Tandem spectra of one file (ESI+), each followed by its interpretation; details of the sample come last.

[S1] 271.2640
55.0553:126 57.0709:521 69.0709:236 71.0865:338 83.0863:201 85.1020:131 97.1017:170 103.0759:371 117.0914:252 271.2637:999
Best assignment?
Likely formula C17H34O2 ([M+H]+, ion C17H35O2+). tR 55.0 min.
Structure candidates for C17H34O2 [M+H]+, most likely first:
  Methyl hexadecanoate, CCCCCCCCCCCCCCCC(=O)OC (38%)
  something else (62%)

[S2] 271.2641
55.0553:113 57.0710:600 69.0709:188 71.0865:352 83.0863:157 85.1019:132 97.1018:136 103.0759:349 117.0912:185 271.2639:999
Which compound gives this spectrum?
Main product ions: 117.0912 C6H13O2+, 103.0759 C5H11O2+, 83.0863 C6H11+, 71.0865 C5H11+, 69.0709 C5H9+, 57.0710 C4H9+. Likely formula C17H34O2 ([M+H]+, ion C17H35O2+). tR 55.0 min.
Structure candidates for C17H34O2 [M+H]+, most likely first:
  Methyl hexadecanoate, CCCCCCCCCCCCCCCC(=O)OC (38%)
  something else (62%)

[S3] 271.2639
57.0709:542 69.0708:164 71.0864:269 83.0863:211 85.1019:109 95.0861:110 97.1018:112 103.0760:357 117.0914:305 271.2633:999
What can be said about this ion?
Likely formula C17H34O2 ([M+H]+, ion C17H35O2+). tR 55.0 min.
Structure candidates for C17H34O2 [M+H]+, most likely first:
  Methyl hexadecanoate, CCCCCCCCCCCCCCCC(=O)OC (38%)
  something else (62%)

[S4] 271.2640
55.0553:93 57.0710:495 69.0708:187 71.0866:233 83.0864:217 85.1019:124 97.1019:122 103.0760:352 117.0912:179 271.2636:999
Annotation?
Likely formula C17H34O2 ([M+H]+, ion C17H35O2+). tR 55.0 min.
Structure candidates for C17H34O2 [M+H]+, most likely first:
  Methyl hexadecanoate, CCCCCCCCCCCCCCCC(=O)OC (38%)
  something else (62%)

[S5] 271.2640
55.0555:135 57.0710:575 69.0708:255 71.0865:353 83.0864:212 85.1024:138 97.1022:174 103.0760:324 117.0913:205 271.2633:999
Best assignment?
Likely formula C17H34O2 ([M+H]+, ion C17H35O2+). Class: Fatty Acyls. tR 55.1 min.
Structure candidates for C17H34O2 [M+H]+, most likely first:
  Methyl hexadecanoate, CCCCCCCCCCCCCCCC(=O)OC (38%)
  something else (62%)

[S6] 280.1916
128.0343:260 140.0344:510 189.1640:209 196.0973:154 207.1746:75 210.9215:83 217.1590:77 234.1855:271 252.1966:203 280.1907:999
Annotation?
Assigned ions: 189.1640 C14H21+, 140.0344 C6H6NO3+, 128.0343 C5H6NO3+. Composition C16H26NO3+; not identified further. tR 55.1 min.

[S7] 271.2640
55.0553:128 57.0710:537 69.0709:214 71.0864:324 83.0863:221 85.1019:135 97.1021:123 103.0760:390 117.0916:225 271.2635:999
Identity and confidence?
Peaks explained: 103.0760 C5H11O2+, 57.0710 C4H9+. Likely formula C17H34O2 ([M+H]+, ion C17H35O2+). tR 55.1 min.
Structure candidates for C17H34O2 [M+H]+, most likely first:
  Methyl hexadecanoate, CCCCCCCCCCCCCCCC(=O)OC (38%)
  something else (62%)

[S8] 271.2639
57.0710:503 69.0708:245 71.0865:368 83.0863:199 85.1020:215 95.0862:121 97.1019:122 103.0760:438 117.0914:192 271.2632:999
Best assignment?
Main product ions: 103.0760 C5H11O2+, 85.1020 C6H13+, 83.0863 C6H11+, 71.0865 C5H11+, 69.0708 C5H9+, 57.0710 C4H9+. Likely formula C17H34O2 ([M+H]+, ion C17H35O2+). tR 55.1 min.
Structure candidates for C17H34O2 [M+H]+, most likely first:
  Methyl hexadecanoate, CCCCCCCCCCCCCCCC(=O)OC (38%)
  something else (62%)

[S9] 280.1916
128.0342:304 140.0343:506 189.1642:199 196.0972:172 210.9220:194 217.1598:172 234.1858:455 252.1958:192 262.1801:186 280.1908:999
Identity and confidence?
Fragments: 234.1858 C15H24NO+, 217.1598 C15H21O+, 196.0972 C10H14NO3+, 189.1642 C14H21+, 140.0343 C6H6NO3+, 128.0342 C5H6NO3+. Composition C16H26NO3+; not identified further. tR 55.1 min.

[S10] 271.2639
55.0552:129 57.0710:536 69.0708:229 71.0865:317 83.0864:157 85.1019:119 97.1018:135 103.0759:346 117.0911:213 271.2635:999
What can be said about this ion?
Likely formula C17H34O2 ([M+H]+, ion C17H35O2+). tR 55.1 min.
Structure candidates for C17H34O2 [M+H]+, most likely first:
  Methyl hexadecanoate, CCCCCCCCCCCCCCCC(=O)OC (38%)
  something else (62%)

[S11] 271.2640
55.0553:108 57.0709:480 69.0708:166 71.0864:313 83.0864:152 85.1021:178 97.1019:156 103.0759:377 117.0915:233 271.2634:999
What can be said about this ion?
Fragments: 117.0915 C6H13O2+, 103.0759 C5H11O2+, 85.1021 C6H13+, 71.0864 C5H11+, 69.0708 C5H9+, 57.0709 C4H9+. Likely formula C17H34O2 ([M+H]+, ion C17H35O2+). tR 55.2 min.
Structure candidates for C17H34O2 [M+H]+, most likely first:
  Methyl hexadecanoate, CCCCCCCCCCCCCCCC(=O)OC (38%)
  something else (62%)

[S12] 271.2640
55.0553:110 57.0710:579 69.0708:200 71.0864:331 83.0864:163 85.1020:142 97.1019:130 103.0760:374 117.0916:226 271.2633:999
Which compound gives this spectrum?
Likely formula C17H34O2 ([M+H]+, ion C17H35O2+). Class: Fatty Acyls. tR 55.2 min.
Structure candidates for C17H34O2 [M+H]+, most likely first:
  Methyl hexadecanoate, CCCCCCCCCCCCCCCC(=O)OC (38%)
  something else (62%)

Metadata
Organism: Streptomyces coelicolor
Instrument: Diones UltiMate 3000
Preparation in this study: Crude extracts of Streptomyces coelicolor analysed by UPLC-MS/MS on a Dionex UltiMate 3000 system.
Dataset: Streptomyces data August 2019
Keywords: Streptomyces
